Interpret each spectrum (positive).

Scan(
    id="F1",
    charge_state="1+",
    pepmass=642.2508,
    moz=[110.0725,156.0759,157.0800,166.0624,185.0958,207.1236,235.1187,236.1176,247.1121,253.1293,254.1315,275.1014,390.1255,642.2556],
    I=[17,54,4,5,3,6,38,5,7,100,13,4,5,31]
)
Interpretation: Ion C29H36N7O10+, likely [M+H]+ of C29H35N7O10; structure open. Likely class: Polypeptides. (p = 0.98). Observed at 164 s.
Peaks:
m/z 642.2556 precursor
m/z 236.1176 C15H14N3+
m/z 156.0759 C6H10N3O2+
Candidates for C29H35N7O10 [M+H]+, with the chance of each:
O=C(O)CC(NC(=O)C(Cc1ccc(O)cc1)NC(=O)C1CCC(=O)N1)C(=O)N1CCCC1C(=O)NC(Cc1cnc[nH]1)C(=O)O (in silico) 0.22
something else 0.78

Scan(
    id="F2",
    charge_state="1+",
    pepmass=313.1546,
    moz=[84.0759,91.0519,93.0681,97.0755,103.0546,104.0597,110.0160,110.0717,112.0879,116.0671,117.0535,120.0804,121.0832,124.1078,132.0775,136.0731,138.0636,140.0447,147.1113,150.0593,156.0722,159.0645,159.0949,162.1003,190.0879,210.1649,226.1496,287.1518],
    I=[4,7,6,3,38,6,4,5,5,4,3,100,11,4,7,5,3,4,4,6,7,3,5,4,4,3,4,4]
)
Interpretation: Ion C18H21N2O3+, likely [M+H]+ of C18H20N2O3; structure open. (p = 0.93). Observed at 215 s.
Peaks:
m/z 120.0804 C8H10N+
m/z 103.0546 C8H7+
m/z 93.0681 C7H9+
Candidates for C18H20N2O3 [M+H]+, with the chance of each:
Phe-Phe, NC(Cc1ccccc1)C(=O)NC(Cc1ccccc1)C(=O)O 0.38
something else 0.62

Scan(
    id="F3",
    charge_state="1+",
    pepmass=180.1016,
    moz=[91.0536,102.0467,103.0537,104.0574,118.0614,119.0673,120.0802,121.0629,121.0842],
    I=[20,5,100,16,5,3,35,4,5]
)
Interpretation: Ion C10H14NO2+, likely [M+H]+ of C10H13NO2; structure open. (p = 0.99). Observed at 157 s.
Peaks:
m/z 121.0629 C8H9O+ loss of C2H5NO
m/z 120.0802 C8H10N+ loss of C2H4O2
m/z 103.0537 C8H7+ loss of C2H7NO2
m/z 91.0536 C7H7+ loss of C3H7NO2
Candidates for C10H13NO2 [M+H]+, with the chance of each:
Methyl l-phenylalaninate, COC(=O)C(N)Cc1ccccc1 0.23
N-(2-hydroxy-2-phenylethyl)acetamide, CC(=O)NCC(O)c1ccccc1 0.03
something else 0.74

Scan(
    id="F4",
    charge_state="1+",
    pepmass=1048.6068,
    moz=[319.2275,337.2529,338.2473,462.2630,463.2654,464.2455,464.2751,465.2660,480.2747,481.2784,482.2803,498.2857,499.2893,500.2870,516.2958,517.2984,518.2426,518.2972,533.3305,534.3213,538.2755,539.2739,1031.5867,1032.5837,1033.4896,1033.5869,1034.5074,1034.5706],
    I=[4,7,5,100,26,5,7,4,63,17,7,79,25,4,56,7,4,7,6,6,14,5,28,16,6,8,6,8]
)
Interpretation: Composition C52H94N3O14S2+; not identified further. Another ion of the same compound would help confirm this. (p = 0.90). Observed at 272 s.
Peaks:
m/z 1032.5837 C51H90N3O14S2+ loss of CH4
m/z 1031.5867 C52H91N2O14S2+ loss of NH3

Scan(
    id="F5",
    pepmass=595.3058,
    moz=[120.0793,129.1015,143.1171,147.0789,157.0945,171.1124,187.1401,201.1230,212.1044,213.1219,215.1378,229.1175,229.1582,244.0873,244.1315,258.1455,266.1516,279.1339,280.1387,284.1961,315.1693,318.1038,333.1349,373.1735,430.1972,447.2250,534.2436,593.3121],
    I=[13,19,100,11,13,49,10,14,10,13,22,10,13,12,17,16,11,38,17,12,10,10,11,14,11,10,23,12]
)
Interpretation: Not annotated. Observed at 194 s.

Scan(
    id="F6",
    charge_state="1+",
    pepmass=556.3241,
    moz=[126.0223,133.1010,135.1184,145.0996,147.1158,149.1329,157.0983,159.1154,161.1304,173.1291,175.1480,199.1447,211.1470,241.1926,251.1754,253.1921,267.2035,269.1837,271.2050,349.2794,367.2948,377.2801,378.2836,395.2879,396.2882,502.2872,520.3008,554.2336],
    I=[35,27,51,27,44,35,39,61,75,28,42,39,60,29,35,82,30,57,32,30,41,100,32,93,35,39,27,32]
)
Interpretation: Ion C29H50NO7S+, likely [M+H]+ of C29H49NO7S; structure open. (p = 0.81). Observed at 292 s.
Peaks:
m/z 520.3008 C29H46NO5S+ loss of 2 H2O
m/z 377.2801 C27H37O+
m/z 367.2948 C26H39O+
m/z 253.1921 C19H25+
m/z 251.1754 C19H23+
m/z 241.1926 C18H25+
m/z 211.1470 C16H19+
m/z 175.1480 C13H19+
m/z 161.1304 C12H17+
m/z 159.1154 C12H15+
m/z 149.1329 C11H17+
m/z 147.1158 C11H15+
m/z 145.0996 C11H13+
m/z 133.1010 C10H13+
m/z 126.0223 C2H8NO3S+
Candidates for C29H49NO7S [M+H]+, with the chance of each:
CC(=CCCC(C)C1CCC2C3C(O)C(O)C4CC(O)CCC4(C)C3CCC12C)C(=O)NCCS(=O)(=O)O (in silico) 0.07
CC(CCCC(C)C1CCC2C3C(=O)CC4CC(O)CCC4(C)C3CC(O)C12C)C(=O)NCCS(=O)(=O)O (in silico) 0.03
something else 0.90

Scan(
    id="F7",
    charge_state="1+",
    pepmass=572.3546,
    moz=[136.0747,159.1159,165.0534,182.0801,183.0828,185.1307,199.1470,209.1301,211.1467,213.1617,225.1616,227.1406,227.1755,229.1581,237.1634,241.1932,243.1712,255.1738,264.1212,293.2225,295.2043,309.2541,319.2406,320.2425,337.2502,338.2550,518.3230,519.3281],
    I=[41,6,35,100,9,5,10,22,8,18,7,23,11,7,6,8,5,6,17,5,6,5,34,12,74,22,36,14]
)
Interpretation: Neutral formula C33H49NO7 ([M+H]+); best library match Tyr-CA, SMILES CC(CCC(=O)NC(Cc1ccc(O)cc1)C(=O)O)C1CCC2C3C(O)CC4CC(O)CCC4(C)C3CC(O)C12C. Observed at 312 s.
Peaks:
m/z 518.3230 C33H44NO4+ loss of 3 H2O
m/z 337.2502 C24H33O+
m/z 319.2406 C24H31+
m/z 295.2043 C21H27O+
m/z 264.1212 C14H18NO4+ (*C(C)CCC(=O)NC(Cc1ccc(O)cc1)C(=O)O)
m/z 255.1738 C18H23O+
m/z 243.1712 C17H23O+
m/z 241.1932 C18H25+
m/z 237.1634 C18H21+
m/z 229.1581 C16H21O+
m/z 227.1406 C16H19O+
m/z 225.1616 C17H21+
m/z 213.1617 C16H21+
m/z 211.1467 C16H19+
m/z 209.1301 C16H17+
m/z 199.1470 C15H19+
m/z 185.1307 C14H17+
m/z 182.0801 C9H12NO3+ (*NC(Cc1ccc(O)cc1)C(=O)O)
m/z 165.0534 C9H9O3+ (*C(Cc1ccc(O)cc1)C(=O)O)
m/z 159.1159 C12H15+
m/z 136.0747 C8H10NO+ tyrosine immonium

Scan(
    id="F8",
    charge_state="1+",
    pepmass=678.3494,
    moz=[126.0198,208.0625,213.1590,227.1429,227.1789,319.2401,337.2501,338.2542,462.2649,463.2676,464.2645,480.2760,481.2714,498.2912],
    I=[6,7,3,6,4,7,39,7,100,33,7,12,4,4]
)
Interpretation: Ion C32H56NO12S+, likely [M+H]+ of C32H55NO12S; structure open. (p = 0.95). Observed at 263 s.
Peaks:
m/z 462.2649 C22H40NO9+
m/z 337.2501 C24H33O+
m/z 319.2401 C24H31+
m/z 208.0625 C7H14NO4S+
m/z 126.0198 C2H8NO3S+
Candidates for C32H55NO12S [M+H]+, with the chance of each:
CC(CCC(=O)NCCS(=O)(=O)O)C1CCC2C3C(O)CC4CC(OC5OC(CO)C(O)C(O)C5O)CCC4(C)C3CC(O)C12C 0.43
something else 0.57

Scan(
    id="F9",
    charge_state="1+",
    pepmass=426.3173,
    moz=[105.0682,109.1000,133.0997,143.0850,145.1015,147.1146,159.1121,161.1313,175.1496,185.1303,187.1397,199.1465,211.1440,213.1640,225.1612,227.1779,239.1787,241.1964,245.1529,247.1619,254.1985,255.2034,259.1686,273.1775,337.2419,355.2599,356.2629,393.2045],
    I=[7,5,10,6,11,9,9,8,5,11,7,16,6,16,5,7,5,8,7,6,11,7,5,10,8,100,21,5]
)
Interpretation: cholic acid, CC(CCC(=O)O)C1CCC2C3C(O)CC4CC(O)CCC4(C)C3CC(O)C12C or a close isomer (C24H40O5, [M+NH4]+). Likely class: Steroids and steroid derivatives. (p = 0.94). Observed at 324 s.
Peaks:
m/z 355.2599 C24H35O2+ loss of H9NO3
m/z 227.1779 C17H23+
m/z 225.1612 C17H21+
m/z 213.1640 C16H21+
m/z 199.1465 C15H19+
m/z 185.1303 C14H17+
m/z 161.1313 C12H17+
m/z 147.1146 C11H15+
m/z 145.1015 C11H13+
m/z 143.0850 C11H11+
m/z 133.0997 C10H13+
m/z 109.1000 C8H13+
m/z 105.0682 C8H9+
Candidates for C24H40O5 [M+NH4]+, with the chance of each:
cholic acid, CC(CCC(=O)O)C1CCC2C3C(O)CC4CC(O)CCC4(C)C3CC(O)C12C 0.40
CC(CCC(=O)O)C1C(O)CC2C3C(O)CC4CCCCC4(C)C3CC(O)C21C 0.06
CC(CCC(=O)O)C1CC(O)C2C3CCC4CC(O)CCC4(C)C3C(O)CC12C 0.06
avicholic acid, CC(CCC(=O)O)C1C(O)CC2C3C(O)CC4CC(O)CCC4(C)C3CCC21C 0.05
CC(CCC(=O)O)C1CCC2C3C(O)CC4CC(O)CCC4(C)C3C(O)CC12C 0.03
something else 0.40

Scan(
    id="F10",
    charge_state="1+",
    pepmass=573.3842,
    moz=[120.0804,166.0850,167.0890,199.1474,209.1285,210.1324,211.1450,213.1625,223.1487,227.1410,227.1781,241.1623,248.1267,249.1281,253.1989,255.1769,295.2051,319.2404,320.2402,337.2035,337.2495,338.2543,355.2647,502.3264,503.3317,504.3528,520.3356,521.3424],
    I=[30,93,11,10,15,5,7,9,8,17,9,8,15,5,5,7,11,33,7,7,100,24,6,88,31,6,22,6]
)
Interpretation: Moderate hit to Phe-CA, CC(CCC(=O)NC(Cc1ccccc1)C(=O)O)C1CCC2C3C(O)CC4CC(O)CCC4(C)C3CC(O)C12C; C33H49NO6 as [M+NH4]+. The formula is firmer than the structure. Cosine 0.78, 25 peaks. Observed at 344 s.
Peaks:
m/z 520.3356 C33H46NO4+ loss of 2 H2O + NH3
m/z 502.3264 C33H44NO3+ loss of H9NO3
m/z 355.2647 C24H35O2+
m/z 319.2404 C24H31+
m/z 295.2051 C21H27O+
m/z 248.1267 C14H18NO3+
m/z 227.1781 C17H23+
m/z 227.1410 C16H19O+
m/z 223.1487 C17H19+
m/z 213.1625 C16H21+
m/z 209.1285 C11H17N2O2+
m/z 199.1474 C15H19+
m/z 166.0850 C9H12NO2+
m/z 120.0804 C8H10N+

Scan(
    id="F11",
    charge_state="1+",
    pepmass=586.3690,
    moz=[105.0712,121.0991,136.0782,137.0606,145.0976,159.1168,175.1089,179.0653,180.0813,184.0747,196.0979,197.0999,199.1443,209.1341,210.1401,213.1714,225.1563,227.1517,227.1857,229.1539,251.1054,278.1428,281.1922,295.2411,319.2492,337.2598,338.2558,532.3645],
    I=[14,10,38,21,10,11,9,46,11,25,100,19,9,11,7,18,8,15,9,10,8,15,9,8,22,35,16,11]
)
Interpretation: Composition C34H52NO7+; not identified further. Likely class: Steroids and steroid derivatives. (p = 0.93). Observed at 335 s.
Peaks:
m/z 532.3645 C31H50NO6+ loss of C3H2O
m/z 295.2411 C22H31+
m/z 281.1922 C13H29O6+
m/z 251.1054 C17H15O2+
m/z 196.0979 C10H14NO3+
m/z 184.0747 C12H10NO+
m/z 180.0813 C13H10N+
m/z 175.1089 C12H15O+
m/z 159.1168 C12H15+
m/z 137.0606 C8H9O2+
m/z 121.0991 C9H13+

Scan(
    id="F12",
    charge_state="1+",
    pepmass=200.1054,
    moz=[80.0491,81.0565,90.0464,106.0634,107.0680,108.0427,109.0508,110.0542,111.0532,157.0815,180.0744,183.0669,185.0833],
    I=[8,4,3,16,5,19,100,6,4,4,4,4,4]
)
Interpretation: Ion C13H14NO+, likely [M+H]+ of C13H13NO; structure open. (p = 0.97). Observed at 327 s.
Peaks:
m/z 108.0427 C6H6NO+ loss of C7H8
m/z 106.0634 C7H8N+ loss of C6H6O
m/z 80.0491 C5H6N+

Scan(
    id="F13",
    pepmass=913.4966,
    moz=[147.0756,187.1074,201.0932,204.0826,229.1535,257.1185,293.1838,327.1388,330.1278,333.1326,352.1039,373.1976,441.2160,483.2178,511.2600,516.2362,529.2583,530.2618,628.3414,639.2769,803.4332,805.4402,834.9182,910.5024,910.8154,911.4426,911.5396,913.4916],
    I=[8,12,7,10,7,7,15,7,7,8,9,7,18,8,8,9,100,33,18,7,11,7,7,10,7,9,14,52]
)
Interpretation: Unassigned. Observed at 236 s.

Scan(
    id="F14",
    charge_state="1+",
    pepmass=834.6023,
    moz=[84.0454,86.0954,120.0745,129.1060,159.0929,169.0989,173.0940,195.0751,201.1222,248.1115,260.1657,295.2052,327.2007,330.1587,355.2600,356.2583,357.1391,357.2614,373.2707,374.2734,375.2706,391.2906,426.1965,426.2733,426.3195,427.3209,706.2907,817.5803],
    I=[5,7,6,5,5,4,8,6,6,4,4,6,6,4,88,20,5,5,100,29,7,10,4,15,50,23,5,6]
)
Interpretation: Composition C48H84NO10+; not identified further. Likely class: Steroids and steroid derivatives. (p = 0.97). Observed at 324 s.
Peaks:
m/z 817.5803 C48H81O10+ loss of NH3
m/z 426.3195 C24H44NO5+
m/z 375.2706 C20H39O6+
m/z 373.2707 C24H37O3+
m/z 356.2583 C23H34NO2+
m/z 355.2600 C24H35O2+
m/z 327.2007 C14H31O8+
m/z 295.2052 C21H27O+
m/z 260.1657 C16H22NO2+
m/z 248.1115 C10H18NO6+
m/z 173.0940 C12H13O+
m/z 169.0989 C13H13+

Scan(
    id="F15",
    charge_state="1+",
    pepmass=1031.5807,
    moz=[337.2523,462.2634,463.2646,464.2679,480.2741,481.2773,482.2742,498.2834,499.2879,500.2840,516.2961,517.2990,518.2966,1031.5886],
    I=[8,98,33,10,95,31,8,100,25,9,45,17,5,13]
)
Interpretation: Composition C52H91N2O14S2+; not identified further. Likely class: Steroids and steroid derivatives. (p = 1.00). Observed at 281 s.

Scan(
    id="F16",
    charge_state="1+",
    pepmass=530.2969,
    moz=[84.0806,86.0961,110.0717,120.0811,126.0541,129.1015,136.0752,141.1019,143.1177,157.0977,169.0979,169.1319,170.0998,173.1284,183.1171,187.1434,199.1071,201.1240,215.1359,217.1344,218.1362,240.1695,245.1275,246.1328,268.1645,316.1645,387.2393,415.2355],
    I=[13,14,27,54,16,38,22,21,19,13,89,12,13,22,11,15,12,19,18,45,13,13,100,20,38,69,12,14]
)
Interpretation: Ion C27H40N5O6+, likely [M+H]+ of C27H39N5O6; structure open. (p = 0.95). Observed at 218 s.
Peaks:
m/z 316.1645 C17H22N3O3+
m/z 268.1645 C13H22N3O3+
m/z 245.1275 C14H17N2O2+
m/z 240.1695 C12H22N3O2+
m/z 217.1344 C13H17N2O+
m/z 201.1240 C9H17N2O3+
m/z 199.1071 C9H15N2O3+
m/z 187.1434 C9H19N2O2+
m/z 183.1171 C14H15+
m/z 173.1284 C8H17N2O2+
m/z 169.1319 C9H17N2O+
m/z 169.0979 C8H13N2O2+
m/z 157.0977 C7H13N2O2+
m/z 143.1177 C7H15N2O+
m/z 141.1019 C7H13N2O+
m/z 136.0752 C8H10NO+
m/z 129.1015 C6H13N2O+
m/z 126.0541 C6H8NO2+
m/z 120.0811 C8H10N+
m/z 110.0717 C5H8N3+
m/z 86.0961 C5H12N+
m/z 84.0806 C5H10N+
Candidates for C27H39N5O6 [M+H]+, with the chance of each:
CC(NC(=O)C1CCCN1C(=O)C(N)Cc1ccccc1)C(=O)NC(C(=O)N1CCCC1C(=O)O)C(C)C (in silico) 0.13
something else 0.87

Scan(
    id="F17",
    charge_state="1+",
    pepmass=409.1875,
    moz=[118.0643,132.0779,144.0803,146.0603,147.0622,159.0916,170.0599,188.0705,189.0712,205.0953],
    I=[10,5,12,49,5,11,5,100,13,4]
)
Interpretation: Composition C22H25N4O4+; not identified further. Likely class: Indoles and derivatives. (p = 0.99). Observed at 136 s.
Peaks:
m/z 205.0953 C11H13N2O2+
m/z 188.0705 C11H10NO2+
m/z 170.0599 C11H8NO+
m/z 159.0916 C10H11N2+
m/z 146.0603 C9H8NO+
m/z 144.0803 C10H10N+
m/z 118.0643 C8H8N+
Candidates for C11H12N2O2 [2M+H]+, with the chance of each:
Tryptophan, NC(Cc1c[nH]c2ccccc12)C(=O)O 0.30
something else 0.70

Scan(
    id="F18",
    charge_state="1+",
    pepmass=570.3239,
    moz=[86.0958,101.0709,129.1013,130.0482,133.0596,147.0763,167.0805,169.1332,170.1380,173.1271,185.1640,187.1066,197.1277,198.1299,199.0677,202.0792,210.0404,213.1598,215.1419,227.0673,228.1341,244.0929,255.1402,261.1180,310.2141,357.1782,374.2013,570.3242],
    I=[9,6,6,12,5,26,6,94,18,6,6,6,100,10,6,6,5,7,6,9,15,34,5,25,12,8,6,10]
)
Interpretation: Ion C25H44N7O8+, likely [M+H]+ of C25H43N7O8; structure open. (p = 0.94). Observed at 162 s.
Peaks:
m/z 570.3242 precursor
m/z 357.1782 C15H25N4O6+
m/z 261.1180 C9H17N4O5+
m/z 228.1341 C10H18N3O3+
m/z 215.1419 C15H19O+
m/z 213.1598 C11H21N2O2+
m/z 197.1277 C10H17N2O2+
m/z 187.1066 C8H15N2O3+
m/z 185.1640 C10H21N2O+
m/z 173.1271 C8H17N2O2+
m/z 169.1332 C9H17N2O+
m/z 167.0805 C8H11N2O2+
m/z 147.0763 C5H11N2O3+
m/z 133.0596 C4H9N2O3+
m/z 129.1013 C6H13N2O+
m/z 101.0709 C4H9N2O+
m/z 86.0958 C5H12N+

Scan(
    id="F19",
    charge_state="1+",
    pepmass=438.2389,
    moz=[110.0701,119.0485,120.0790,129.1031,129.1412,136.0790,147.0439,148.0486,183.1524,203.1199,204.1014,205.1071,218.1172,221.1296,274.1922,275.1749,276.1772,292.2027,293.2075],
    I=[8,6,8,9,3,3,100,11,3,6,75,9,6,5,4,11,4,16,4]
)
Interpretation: Tentative: Dicoumaroyl Spermidine (C25H31N3O4, [M+H]+), C(=Cc1ccc(O)cc1)C(=O)NCCCNCCCCNC(=O)C=Cc1ccc(O)cc1, or a close isomer. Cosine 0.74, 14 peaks. Observed at 222 s.
Peaks:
m/z 275.1749 C16H23N2O2+
m/z 274.1922 C16H24N3O+
m/z 204.1014 C12H14NO2+
m/z 147.0439 C9H7O2+
m/z 119.0485 C8H7O+

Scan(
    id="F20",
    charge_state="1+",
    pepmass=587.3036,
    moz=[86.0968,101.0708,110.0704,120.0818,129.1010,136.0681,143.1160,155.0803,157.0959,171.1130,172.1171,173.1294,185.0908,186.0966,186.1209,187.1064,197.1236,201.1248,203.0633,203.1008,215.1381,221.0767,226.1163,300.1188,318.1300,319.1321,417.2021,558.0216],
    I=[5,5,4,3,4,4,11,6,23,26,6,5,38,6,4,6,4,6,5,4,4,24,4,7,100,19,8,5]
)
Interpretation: Ion C25H43N6O10+, likely [M+H]+ of C25H42N6O10; structure open. (p = 0.95). Observed at 189 s.
Peaks:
m/z 417.2021 C22H29N2O6+
m/z 197.1236 C5H17N4O4+
m/z 187.1064 C8H15N2O3+
m/z 185.0908 C8H13N2O3+
m/z 173.1294 C8H17N2O2+
m/z 171.1130 C8H15N2O2+
m/z 157.0959 C7H13N2O2+
m/z 155.0803 C7H11N2O2+
m/z 143.1160 C7H15N2O+
m/z 101.0708 C4H9N2O+
m/z 86.0968 C5H12N+
Candidates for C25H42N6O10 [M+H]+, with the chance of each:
CC(C)CC(NC(=O)CN)C(=O)NC(C(=O)N1CCCC1C(=O)NC(CO)C(=O)NC(CC(=O)O)C(=O)O)C(C)C (in silico) 0.11
something else 0.89

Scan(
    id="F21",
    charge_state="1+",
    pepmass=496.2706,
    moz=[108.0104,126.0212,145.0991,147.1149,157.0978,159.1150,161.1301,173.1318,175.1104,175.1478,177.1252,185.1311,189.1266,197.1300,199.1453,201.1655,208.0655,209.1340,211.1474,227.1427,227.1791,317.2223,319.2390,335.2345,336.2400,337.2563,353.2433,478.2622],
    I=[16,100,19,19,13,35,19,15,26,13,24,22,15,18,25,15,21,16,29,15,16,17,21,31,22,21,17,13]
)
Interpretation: Level 3: related to the [M+H-H2O]+ ion of taurohyocholic acid, CC(CCC(=O)NCCS(=O)(=O)O)C1CCC2C3C(O)C(O)C4CC(O)CCC4(C)C3CCC12C, with -H2 (-2.0157 Da). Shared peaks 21, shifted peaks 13. Ion formula C26H42NO6S+. The link is tentative. Observed at 262 s.
Peaks:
m/z 478.2622 C26H40NO5S+ loss of H2O
m/z 353.2433 C24H33O2+
m/z 336.2400 C16H34NO6+
m/z 335.2345 C24H31O+
m/z 319.2390 C24H31+
m/z 317.2223 C24H29+
m/z 227.1791 C17H23+
m/z 211.1474 C16H19+
m/z 209.1340 C13H21S+
m/z 201.1655 C12H25S+
m/z 199.1453 C15H19+
m/z 197.1300 C15H17+
m/z 189.1266 C13H17O+
m/z 185.1311 C14H17+
m/z 177.1252 C12H17O+
m/z 175.1478 C13H19+
m/z 175.1104 C12H15O+
m/z 173.1318 C13H17+
m/z 161.1301 C12H17+
m/z 159.1150 C12H15+
m/z 147.1149 C11H15+
m/z 145.0991 C11H13+
m/z 126.0212 C2H8NO3S+

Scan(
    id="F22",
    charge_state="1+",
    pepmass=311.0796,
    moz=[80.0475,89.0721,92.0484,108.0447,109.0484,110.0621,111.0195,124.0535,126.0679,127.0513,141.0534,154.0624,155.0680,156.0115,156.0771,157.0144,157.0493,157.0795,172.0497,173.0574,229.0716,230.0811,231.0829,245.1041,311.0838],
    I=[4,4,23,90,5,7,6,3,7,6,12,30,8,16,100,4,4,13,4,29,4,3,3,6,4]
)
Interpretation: Neutral formula C12H14N4O4S ([M+H]+); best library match Sulfadimethoxine, SMILES Nc1ccc(S(=O)(=O)Nc2cc(OC)nc(OC)n2)cc1. Ambiguous: Sulfadoxine (COc1ncnc(NS(=O)(=O)c2ccc(N)cc2)c1OC) fits too. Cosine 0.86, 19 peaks. Observed at 257 s.
Peaks:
m/z 245.1041 C12H13N4O2+ loss of H2O2S
m/z 156.0115 C6H6NO2S+
m/z 141.0534 C7H9O3+
m/z 127.0513 C5H7N2O2+
m/z 108.0447 C6H6NO+
m/z 92.0484 C6H6N+

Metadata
Source: Mus musculus
Mass spectrometer: maXis
Study design: Antibiotic-treated mice were gavaged with individual bile acids (glycocholic, taurocholic, tyrosocholic, or a phenylalanocholic/leucocholic/tyrosocholic mix) or vehicle. Tissues and blood from many body sites were profiled by LC-MS to map bile acid distribution.
Material: stomach
Background: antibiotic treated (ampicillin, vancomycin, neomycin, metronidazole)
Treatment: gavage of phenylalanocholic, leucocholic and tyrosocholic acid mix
Extract: methanol-water (7:3)
Health: healthy
Method: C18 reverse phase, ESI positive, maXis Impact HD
Study: Antibiotic Mice All Tissue
